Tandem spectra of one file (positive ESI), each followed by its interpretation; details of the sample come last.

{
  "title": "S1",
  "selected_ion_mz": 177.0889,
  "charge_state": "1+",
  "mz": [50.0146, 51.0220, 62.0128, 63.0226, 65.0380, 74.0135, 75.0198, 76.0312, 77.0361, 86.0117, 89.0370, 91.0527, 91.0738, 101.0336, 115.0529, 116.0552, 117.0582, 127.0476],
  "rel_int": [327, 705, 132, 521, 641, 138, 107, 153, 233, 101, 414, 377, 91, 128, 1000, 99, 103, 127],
  "ion": ["", "C4H3+ (loss of C7H10O2)", "", "C5H3+ (loss of C6H10O2)", "C5H5+ (loss of C6H8O2)", "", "", "", "", "", "C7H5+ (loss of C4H8O2)", "C7H7+ (loss of C4H6O2)", "", "", "C9H7+ (loss of C2H6O2)", "", "", ""]
}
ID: The ion is C11H13O2+. Confidence 0.93. Eluted at 1.7 min.

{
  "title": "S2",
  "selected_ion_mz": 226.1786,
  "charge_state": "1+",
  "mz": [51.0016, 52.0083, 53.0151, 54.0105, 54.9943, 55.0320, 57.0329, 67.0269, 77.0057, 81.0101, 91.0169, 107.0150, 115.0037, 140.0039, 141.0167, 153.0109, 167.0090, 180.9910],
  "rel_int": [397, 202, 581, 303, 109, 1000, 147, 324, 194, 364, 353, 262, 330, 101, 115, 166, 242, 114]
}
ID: No confident match or formula. Eluted at 1.8 min.

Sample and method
Sample origin: Antarctic bacteria
Mass spectrometer: Agilent QTOF
Study design: Antarctic bacterial strains were grown in several culture media and exposed to elicitors (sodium nitroprusside, lipopolysaccharide, coculture) to activate silent secondary metabolite production. Ethyl acetate extracts were profiled by LC-QTOF-MS/MS and molecular networking, with uninoculated media as controls.
Medium: ES
Study: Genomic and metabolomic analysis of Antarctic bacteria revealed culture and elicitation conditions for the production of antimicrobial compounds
Keywords: Metabolome, Antarctic, Bacteria
Repository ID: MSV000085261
